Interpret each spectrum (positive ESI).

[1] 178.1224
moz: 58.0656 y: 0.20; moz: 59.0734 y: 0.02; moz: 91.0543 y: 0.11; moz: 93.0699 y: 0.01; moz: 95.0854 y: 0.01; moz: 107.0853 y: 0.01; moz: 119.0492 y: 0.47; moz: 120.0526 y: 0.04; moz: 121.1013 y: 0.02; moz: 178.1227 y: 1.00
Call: Composition C11H16NO+; not identified further. Confidence 1.00. Retention time: 4.9 min.
Possible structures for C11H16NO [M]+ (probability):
- (3-formylphenyl)methyl-trimethylazanium, C[N+](C)(C)Cc1cccc(C=O)c1 (34%)
- (2-formylphenyl)methyl-trimethylazanium, C[N+](C)(C)Cc1ccccc1C=O (27%)
- trimethyl(phenacyl)azanium, C[N+](C)(C)CC(=O)c1ccccc1 (16%)
- (4-formylphenyl)methyl-trimethylazanium, C[N+](C)(C)Cc1ccc(C=O)cc1 (4%)
- not listed (19%)
Fragment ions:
- 58.0656 C3H8N+
- 91.0543 C7H7+
- 119.0492 C8H7O+
- 178.1227 C11H16NO+ precursor

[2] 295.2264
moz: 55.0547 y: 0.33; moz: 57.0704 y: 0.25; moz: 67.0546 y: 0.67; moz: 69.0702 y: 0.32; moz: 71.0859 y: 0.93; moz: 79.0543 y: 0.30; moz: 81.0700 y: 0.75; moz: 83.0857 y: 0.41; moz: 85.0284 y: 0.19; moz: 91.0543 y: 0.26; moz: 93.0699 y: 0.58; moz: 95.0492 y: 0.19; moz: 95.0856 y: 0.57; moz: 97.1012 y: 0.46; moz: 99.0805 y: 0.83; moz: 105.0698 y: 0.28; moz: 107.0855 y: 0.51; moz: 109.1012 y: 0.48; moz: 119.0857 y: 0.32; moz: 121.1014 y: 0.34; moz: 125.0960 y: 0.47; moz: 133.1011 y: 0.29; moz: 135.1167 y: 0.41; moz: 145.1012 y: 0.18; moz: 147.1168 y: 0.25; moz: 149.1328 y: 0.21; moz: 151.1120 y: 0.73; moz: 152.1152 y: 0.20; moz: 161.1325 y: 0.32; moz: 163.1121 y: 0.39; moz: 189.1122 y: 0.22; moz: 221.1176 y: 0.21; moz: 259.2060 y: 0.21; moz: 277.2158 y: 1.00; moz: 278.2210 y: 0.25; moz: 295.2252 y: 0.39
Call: Composition C18H31O3+; not identified further. Confidence 1.00. Retention time: 4.8 min.
Fragment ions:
- 55.0547 C4H7+
- 57.0704 C4H9+
- 67.0546 C5H7+
- 69.0702 C5H9+
- 71.0859 C5H11+
- 79.0543 C6H7+
- 81.0700 C6H9+
- 83.0857 C6H11+
- 85.0284 C4H5O2+
- 91.0543 C7H7+
- 93.0699 C7H9+
- 95.0492 C6H7O+
- 95.0856 C7H11+
- 97.1012 C7H13+
- 99.0805 C6H11O+
- 105.0698 C8H9+
- 107.0855 C8H11+
- 109.1012 C8H13+
- 119.0857 C9H11+
- 125.0960 C8H13O+
- 133.1011 C10H13+
- 135.1167 C10H15+
- 145.1012 C11H13+
- 147.1168 C11H15+
- 149.1328 C11H17+
- 151.1120 C10H15O+
- 161.1325 C12H17+
- 163.1121 C11H15O+
- 259.2060 C18H27O+
- 277.2158 C18H29O2+
- 295.2252 C18H31O3+ precursor

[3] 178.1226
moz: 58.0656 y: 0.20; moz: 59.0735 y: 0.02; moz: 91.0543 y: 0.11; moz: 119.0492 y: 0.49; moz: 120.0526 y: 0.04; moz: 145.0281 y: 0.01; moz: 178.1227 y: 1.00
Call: Composition C11H16NO+; not identified further. Confidence 1.00. Retention time: 4.8 min.
Possible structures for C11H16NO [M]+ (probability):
- (3-formylphenyl)methyl-trimethylazanium, C[N+](C)(C)Cc1cccc(C=O)c1 (34%)
- (2-formylphenyl)methyl-trimethylazanium, C[N+](C)(C)Cc1ccccc1C=O (27%)
- trimethyl(phenacyl)azanium, C[N+](C)(C)CC(=O)c1ccccc1 (16%)
- (4-formylphenyl)methyl-trimethylazanium, C[N+](C)(C)Cc1ccc(C=O)cc1 (4%)
- not listed (19%)
Fragment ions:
- 58.0656 C3H8N+
- 91.0543 C7H7+
- 119.0492 C8H7O+
- 178.1227 C11H16NO+ precursor

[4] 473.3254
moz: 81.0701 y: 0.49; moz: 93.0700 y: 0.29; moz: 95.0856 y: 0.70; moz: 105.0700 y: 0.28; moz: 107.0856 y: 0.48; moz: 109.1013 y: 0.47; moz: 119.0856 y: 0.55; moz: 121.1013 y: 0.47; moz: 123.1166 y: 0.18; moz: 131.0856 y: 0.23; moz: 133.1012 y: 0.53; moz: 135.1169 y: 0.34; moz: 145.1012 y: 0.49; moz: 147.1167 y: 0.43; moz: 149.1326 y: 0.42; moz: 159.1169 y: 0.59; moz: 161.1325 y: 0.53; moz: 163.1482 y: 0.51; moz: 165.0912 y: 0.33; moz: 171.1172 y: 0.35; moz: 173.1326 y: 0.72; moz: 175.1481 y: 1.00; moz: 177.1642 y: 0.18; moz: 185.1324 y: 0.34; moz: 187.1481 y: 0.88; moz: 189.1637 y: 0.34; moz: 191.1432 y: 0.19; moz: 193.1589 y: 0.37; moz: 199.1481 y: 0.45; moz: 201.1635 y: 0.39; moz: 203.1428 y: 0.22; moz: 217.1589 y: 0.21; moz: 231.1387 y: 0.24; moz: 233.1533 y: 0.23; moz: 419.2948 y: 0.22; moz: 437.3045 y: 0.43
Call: Likely formula C29H44O5 ([M+H]+, ion C29H45O5+). Confidence 0.90. Retention time: 4.7 min.
Fragment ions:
- 81.0701 C6H9+
- 93.0700 C7H9+
- 95.0856 C7H11+
- 105.0700 C8H9+
- 107.0856 C8H11+
- 109.1013 C8H13+
- 119.0856 C9H11+
- 123.1166 C9H15+
- 131.0856 C10H11+
- 133.1012 C10H13+
- 135.1169 C10H15+
- 145.1012 C11H13+
- 147.1167 C11H15+
- 149.1326 C11H17+
- 159.1169 C12H15+
- 161.1325 C12H17+
- 163.1482 C12H19+
- 165.0912 C10H13O2+
- 171.1172 C13H15+
- 173.1326 C13H17+
- 175.1481 C13H19+
- 177.1642 C13H21+
- 185.1324 C14H17+
- 187.1481 C14H19+
- 189.1637 C14H21+
- 191.1432 C13H19O+
- 193.1589 C13H21O+
- 199.1481 C15H19+
- 201.1635 C15H21+
- 203.1428 C14H19O+
- 217.1589 C15H21O+
- 231.1387 C15H19O2+
- 233.1533 C15H21O2+
- 419.2948 C29H39O2+
- 437.3045 C29H41O3+

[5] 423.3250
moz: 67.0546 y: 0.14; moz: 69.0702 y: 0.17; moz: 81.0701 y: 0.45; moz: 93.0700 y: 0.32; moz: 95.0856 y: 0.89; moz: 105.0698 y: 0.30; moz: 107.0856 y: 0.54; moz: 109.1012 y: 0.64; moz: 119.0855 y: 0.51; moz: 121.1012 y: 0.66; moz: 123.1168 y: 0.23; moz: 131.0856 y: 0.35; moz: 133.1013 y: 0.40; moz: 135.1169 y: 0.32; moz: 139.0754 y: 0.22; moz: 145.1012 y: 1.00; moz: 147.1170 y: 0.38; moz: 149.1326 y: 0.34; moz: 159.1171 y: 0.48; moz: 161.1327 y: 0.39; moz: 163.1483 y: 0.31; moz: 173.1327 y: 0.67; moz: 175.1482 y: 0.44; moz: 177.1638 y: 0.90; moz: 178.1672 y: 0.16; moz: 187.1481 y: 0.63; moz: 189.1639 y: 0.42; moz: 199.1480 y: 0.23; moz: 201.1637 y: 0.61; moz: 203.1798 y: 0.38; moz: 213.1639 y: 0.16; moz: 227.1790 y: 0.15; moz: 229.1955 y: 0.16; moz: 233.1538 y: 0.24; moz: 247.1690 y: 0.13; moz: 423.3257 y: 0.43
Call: Composition C29H43O2+; not identified further. Confidence 1.00. Retention time: 5.0 min.
Fragment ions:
- 67.0546 C5H7+
- 69.0702 C5H9+
- 81.0701 C6H9+
- 93.0700 C7H9+
- 95.0856 C7H11+
- 105.0698 C8H9+
- 107.0856 C8H11+
- 109.1012 C8H13+
- 119.0855 C9H11+
- 123.1168 C9H15+
- 131.0856 C10H11+
- 133.1013 C10H13+
- 135.1169 C10H15+
- 139.0754 C8H11O2+
- 145.1012 C11H13+
- 147.1170 C11H15+
- 149.1326 C11H17+
- 159.1171 C12H15+
- 161.1327 C12H17+
- 163.1483 C12H19+
- 173.1327 C13H17+
- 175.1482 C13H19+
- 177.1638 C13H21+
- 187.1481 C14H19+
- 189.1639 C14H21+
- 199.1480 C15H19+
- 201.1637 C15H21+
- 203.1798 C15H23+
- 213.1639 C16H21+
- 227.1790 C17H23+
- 229.1955 C17H25+
- 233.1538 C15H21O2+
- 247.1690 C16H23O2+
- 423.3257 C29H43O2+ precursor

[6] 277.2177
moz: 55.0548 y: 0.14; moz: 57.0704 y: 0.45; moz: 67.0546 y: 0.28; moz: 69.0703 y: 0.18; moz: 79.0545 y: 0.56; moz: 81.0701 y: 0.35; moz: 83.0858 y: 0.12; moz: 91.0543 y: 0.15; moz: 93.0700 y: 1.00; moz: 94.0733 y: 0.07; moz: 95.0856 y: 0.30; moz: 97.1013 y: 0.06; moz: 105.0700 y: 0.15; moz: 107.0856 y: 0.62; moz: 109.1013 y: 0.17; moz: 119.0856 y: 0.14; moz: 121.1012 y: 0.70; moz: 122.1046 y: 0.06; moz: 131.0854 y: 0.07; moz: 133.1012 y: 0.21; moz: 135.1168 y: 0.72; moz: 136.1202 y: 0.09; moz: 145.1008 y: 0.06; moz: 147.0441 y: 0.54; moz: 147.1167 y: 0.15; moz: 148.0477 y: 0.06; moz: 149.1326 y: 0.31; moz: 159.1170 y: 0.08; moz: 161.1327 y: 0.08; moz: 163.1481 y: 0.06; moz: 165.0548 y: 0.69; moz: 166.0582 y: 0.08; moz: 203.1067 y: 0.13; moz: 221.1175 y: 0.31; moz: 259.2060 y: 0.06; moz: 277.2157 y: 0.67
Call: Composition C18H29O2+; not identified further. Confidence 1.00. Retention time: 5.0 min.
Fragment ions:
- 55.0548 C4H7+
- 57.0704 C4H9+
- 67.0546 C5H7+
- 69.0703 C5H9+
- 79.0545 C6H7+
- 81.0701 C6H9+
- 83.0858 C6H11+
- 91.0543 C7H7+
- 93.0700 C7H9+
- 95.0856 C7H11+
- 97.1013 C7H13+
- 105.0700 C8H9+
- 107.0856 C8H11+
- 109.1013 C8H13+
- 119.0856 C9H11+
- 131.0854 C10H11+
- 133.1012 C10H13+
- 135.1168 C10H15+
- 145.1008 C11H13+
- 147.1167 C11H15+
- 149.1326 C11H17+
- 159.1170 C12H15+
- 161.1327 C12H17+
- 163.1481 C12H19+
- 259.2060 C18H27O+
- 277.2157 C18H29O2+ precursor

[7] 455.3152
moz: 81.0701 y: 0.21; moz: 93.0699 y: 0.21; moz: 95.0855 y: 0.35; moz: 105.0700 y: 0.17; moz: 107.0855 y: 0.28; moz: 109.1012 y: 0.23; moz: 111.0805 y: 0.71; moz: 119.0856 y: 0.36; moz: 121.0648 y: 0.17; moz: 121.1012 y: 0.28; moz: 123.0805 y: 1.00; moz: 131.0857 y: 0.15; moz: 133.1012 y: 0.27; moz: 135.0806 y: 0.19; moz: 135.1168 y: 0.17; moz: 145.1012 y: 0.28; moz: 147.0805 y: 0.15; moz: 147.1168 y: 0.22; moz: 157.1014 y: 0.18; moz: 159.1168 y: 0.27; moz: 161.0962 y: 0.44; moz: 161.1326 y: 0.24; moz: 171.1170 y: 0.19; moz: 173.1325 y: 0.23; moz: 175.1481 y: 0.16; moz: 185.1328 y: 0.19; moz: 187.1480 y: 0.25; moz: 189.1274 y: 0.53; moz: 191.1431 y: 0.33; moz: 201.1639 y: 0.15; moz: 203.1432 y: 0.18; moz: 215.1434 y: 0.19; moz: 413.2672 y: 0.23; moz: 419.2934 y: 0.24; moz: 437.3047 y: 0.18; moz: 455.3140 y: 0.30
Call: Composition C29H43O4+; not identified further. Confidence 0.92. Retention time: 4.8 min.
Fragment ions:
- 81.0701 C6H9+
- 93.0699 C7H9+
- 95.0855 C7H11+
- 105.0700 C8H9+
- 107.0855 C8H11+
- 109.1012 C8H13+
- 111.0805 C7H11O+
- 119.0856 C9H11+
- 121.0648 C8H9O+
- 123.0805 C8H11O+
- 131.0857 C10H11+
- 133.1012 C10H13+
- 135.0806 C9H11O+
- 135.1168 C10H15+
- 145.1012 C11H13+
- 147.0805 C10H11O+
- 147.1168 C11H15+
- 157.1014 C12H13+
- 159.1168 C12H15+
- 161.0962 C11H13O+
- 161.1326 C12H17+
- 171.1170 C13H15+
- 173.1325 C13H17+
- 175.1481 C13H19+
- 185.1328 C14H17+
- 187.1480 C14H19+
- 189.1274 C13H17O+
- 191.1431 C13H19O+
- 201.1639 C15H21+
- 203.1432 C14H19O+
- 215.1434 C15H19O+
- 413.2672 C26H37O4+
- 419.2934 C29H39O2+
- 437.3047 C29H41O3+
- 455.3140 C29H43O4+ precursor

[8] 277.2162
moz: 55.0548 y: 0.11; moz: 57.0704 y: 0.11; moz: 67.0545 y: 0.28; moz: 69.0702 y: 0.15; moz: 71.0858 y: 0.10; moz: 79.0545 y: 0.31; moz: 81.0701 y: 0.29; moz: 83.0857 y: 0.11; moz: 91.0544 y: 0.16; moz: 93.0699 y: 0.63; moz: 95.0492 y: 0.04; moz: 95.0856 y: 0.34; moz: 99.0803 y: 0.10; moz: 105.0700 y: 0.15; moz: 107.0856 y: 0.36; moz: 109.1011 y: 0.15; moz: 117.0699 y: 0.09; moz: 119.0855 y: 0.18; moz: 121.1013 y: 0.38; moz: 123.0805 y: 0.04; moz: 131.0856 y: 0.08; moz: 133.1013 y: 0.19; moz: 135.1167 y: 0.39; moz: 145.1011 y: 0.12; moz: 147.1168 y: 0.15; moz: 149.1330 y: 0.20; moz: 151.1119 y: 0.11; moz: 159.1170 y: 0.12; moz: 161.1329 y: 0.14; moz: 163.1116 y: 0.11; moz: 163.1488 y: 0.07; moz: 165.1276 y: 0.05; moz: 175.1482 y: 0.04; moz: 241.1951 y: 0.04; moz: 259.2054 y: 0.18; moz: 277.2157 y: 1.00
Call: Composition C18H29O2+; not identified further. Confidence 1.00. Retention time: 4.9 min.
Fragment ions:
- 55.0548 C4H7+
- 57.0704 C4H9+
- 67.0545 C5H7+
- 69.0702 C5H9+
- 71.0858 C5H11+
- 79.0545 C6H7+
- 81.0701 C6H9+
- 83.0857 C6H11+
- 91.0544 C7H7+
- 93.0699 C7H9+
- 95.0492 C6H7O+
- 95.0856 C7H11+
- 99.0803 C6H11O+
- 105.0700 C8H9+
- 107.0856 C8H11+
- 109.1011 C8H13+
- 117.0699 C9H9+
- 119.0855 C9H11+
- 123.0805 C8H11O+
- 131.0856 C10H11+
- 133.1013 C10H13+
- 135.1167 C10H15+
- 145.1011 C11H13+
- 147.1168 C11H15+
- 149.1330 C11H17+
- 151.1119 C10H15O+
- 159.1170 C12H15+
- 161.1329 C12H17+
- 163.1116 C11H15O+
- 163.1488 C12H19+
- 165.1276 C11H17O+
- 175.1482 C13H19+
- 241.1951 C18H25+
- 259.2054 C18H27O+
- 277.2157 C18H29O2+ precursor

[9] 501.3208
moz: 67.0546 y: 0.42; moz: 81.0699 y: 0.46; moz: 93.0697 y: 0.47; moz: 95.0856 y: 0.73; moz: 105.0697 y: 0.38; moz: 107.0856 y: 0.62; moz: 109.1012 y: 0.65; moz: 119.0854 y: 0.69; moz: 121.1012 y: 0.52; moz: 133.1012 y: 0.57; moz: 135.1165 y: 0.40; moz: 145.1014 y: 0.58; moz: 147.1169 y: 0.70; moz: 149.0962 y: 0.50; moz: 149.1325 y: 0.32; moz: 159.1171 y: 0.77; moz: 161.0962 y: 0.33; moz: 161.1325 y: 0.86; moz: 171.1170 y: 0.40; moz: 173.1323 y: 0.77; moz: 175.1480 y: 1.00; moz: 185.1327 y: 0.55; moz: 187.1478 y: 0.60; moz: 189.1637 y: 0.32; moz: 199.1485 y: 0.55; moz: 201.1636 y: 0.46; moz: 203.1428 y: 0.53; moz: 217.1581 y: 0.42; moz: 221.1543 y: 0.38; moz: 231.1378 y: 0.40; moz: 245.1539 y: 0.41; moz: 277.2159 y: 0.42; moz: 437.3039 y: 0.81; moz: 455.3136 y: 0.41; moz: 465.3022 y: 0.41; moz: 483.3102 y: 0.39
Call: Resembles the [M+H]+ spectrum of ilexgeninA (CC1CCC2(C(=O)O)CCC3(C)C(=CCC4C5(C)CCC(O)C(C)(C(=O)O)C5CCC43C)C2C1(C)O, m/z 503.3367); the precursor differs by -H2. Likely C30H44O6, observed as [M+H]+. The link is tentative. Retention time: 4.7 min.
Fragment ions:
- 81.0699 C6H9+
- 93.0697 C7H9+
- 95.0856 C7H11+
- 105.0697 C8H9+
- 107.0856 C8H11+
- 109.1012 C8H13+
- 119.0854 C9H11+
- 133.1012 C10H13+
- 135.1165 C10H15+
- 145.1014 C11H13+
- 147.1169 C11H15+
- 149.1325 C11H17+
- 159.1171 C12H15+
- 161.1325 C12H17+
- 171.1170 C13H15+
- 173.1323 C13H17+
- 175.1480 C13H19+
- 185.1327 C14H17+
- 187.1478 C14H19+
- 189.1637 C14H21+
- 199.1485 C15H19+
- 201.1636 C15H21+
- 217.1581 C15H21O+
- 221.1543 C14H21O2+
- 245.1539 C16H21O2+
- 437.3039 C29H41O3+
- 465.3022 C30H41O4+
- 483.3102 C30H43O5+

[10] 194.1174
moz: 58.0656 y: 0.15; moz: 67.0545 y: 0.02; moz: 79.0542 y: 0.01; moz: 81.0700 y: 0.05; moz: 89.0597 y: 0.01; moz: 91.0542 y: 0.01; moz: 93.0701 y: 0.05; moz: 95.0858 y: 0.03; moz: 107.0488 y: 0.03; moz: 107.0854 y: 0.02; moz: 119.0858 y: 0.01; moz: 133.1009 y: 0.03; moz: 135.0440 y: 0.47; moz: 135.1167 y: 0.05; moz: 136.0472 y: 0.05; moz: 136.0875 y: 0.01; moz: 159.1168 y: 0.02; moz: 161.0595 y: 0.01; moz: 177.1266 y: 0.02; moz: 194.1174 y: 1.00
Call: Composition C11H16NO2+; not identified further. Confidence 1.00. Retention time: 4.6 min.
Possible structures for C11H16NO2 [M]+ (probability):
- (4-carboxyphenyl)methyl-trimethylazanium, C[N+](C)(C)Cc1ccc(C(=O)O)cc1 (30%)
- not listed (70%)
Fragment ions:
- 58.0656 C3H8N+
- 67.0545 C5H7+
- 81.0700 C6H9+
- 93.0701 C7H9+
- 95.0858 C7H11+
- 107.0488 C7H7O+
- 133.1009 C10H13+
- 135.0440 C8H7O2+
- 135.1167 C10H15+
- 194.1174 C11H16NO2+ precursor

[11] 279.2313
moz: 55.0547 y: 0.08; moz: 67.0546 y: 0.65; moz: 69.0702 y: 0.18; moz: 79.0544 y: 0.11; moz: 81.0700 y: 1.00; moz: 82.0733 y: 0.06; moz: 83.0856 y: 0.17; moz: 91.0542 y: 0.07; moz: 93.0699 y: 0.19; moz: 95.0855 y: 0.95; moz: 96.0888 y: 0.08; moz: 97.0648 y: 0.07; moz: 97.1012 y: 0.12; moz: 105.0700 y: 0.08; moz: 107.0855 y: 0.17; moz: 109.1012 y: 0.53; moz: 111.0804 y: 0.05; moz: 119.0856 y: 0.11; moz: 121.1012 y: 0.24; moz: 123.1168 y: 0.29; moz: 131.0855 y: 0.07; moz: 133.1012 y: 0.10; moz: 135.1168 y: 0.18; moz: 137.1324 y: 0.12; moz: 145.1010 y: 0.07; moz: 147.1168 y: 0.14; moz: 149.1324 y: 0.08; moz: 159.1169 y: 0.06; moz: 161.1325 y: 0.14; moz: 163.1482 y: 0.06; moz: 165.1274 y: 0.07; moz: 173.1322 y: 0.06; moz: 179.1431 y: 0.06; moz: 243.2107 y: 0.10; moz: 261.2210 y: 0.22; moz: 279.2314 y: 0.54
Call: Composition C18H31O2+; not identified further. Confidence 1.00. Retention time: 4.6 min.
Fragment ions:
- 55.0547 C4H7+
- 67.0546 C5H7+
- 69.0702 C5H9+
- 79.0544 C6H7+
- 81.0700 C6H9+
- 83.0856 C6H11+
- 91.0542 C7H7+
- 93.0699 C7H9+
- 95.0855 C7H11+
- 97.0648 C6H9O+
- 97.1012 C7H13+
- 105.0700 C8H9+
- 107.0855 C8H11+
- 109.1012 C8H13+
- 111.0804 C7H11O+
- 119.0856 C9H11+
- 123.1168 C9H15+
- 131.0855 C10H11+
- 133.1012 C10H13+
- 135.1168 C10H15+
- 137.1324 C10H17+
- 145.1010 C11H13+
- 147.1168 C11H15+
- 149.1324 C11H17+
- 161.1325 C12H17+
- 163.1482 C12H19+
- 165.1274 C11H17O+
- 179.1431 C12H19O+
- 243.2107 C18H27+
- 261.2210 C18H29O+
- 279.2314 C18H31O2+ precursor

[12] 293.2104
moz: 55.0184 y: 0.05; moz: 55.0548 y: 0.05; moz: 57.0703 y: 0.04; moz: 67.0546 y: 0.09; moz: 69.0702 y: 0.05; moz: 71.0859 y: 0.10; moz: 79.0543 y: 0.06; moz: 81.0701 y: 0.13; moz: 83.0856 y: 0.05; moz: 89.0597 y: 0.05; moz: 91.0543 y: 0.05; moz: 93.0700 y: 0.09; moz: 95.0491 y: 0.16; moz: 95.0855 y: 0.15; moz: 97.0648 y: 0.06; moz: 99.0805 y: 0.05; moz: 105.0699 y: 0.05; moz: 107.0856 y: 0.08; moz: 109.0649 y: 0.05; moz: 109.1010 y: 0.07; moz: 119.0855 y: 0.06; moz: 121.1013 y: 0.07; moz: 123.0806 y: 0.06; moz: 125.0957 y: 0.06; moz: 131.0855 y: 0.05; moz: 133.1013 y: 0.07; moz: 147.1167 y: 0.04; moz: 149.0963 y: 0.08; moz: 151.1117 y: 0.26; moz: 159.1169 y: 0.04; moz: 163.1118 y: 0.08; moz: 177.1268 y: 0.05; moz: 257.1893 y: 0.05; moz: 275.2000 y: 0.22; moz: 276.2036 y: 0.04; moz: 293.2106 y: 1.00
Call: Composition C18H29O3+; not identified further. Confidence 1.00. Retention time: 5.0 min.
Fragment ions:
- 55.0184 C3H3O+
- 55.0548 C4H7+
- 57.0703 C4H9+
- 67.0546 C5H7+
- 69.0702 C5H9+
- 71.0859 C5H11+
- 79.0543 C6H7+
- 81.0701 C6H9+
- 83.0856 C6H11+
- 91.0543 C7H7+
- 93.0700 C7H9+
- 95.0491 C6H7O+
- 95.0855 C7H11+
- 97.0648 C6H9O+
- 99.0805 C6H11O+
- 105.0699 C8H9+
- 107.0856 C8H11+
- 109.0649 C7H9O+
- 109.1010 C8H13+
- 119.0855 C9H11+
- 123.0806 C8H11O+
- 125.0957 C8H13O+
- 131.0855 C10H11+
- 133.1013 C10H13+
- 147.1167 C11H15+
- 149.0963 C10H13O+
- 151.1117 C10H15O+
- 159.1169 C12H15+
- 163.1118 C11H15O+
- 177.1268 C12H17O+
- 257.1893 C18H25O+
- 275.2000 C18H27O2+
- 293.2106 C18H29O3+ precursor

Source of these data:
Source: Mus musculus
MS platform: Q Exactive
Preparation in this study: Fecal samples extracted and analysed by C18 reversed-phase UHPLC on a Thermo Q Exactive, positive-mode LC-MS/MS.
Medium: regular chow diet
Time: before sleep disruption
Material: feces
Treatment: sleep disruption
Strain: C57BL/6N
Method: C18 RP UHPLC, Q Exactive, positive mode
Latitude and longitude as deposited: 42.06 N, 87.67 W
Study: ONR MouseStudy
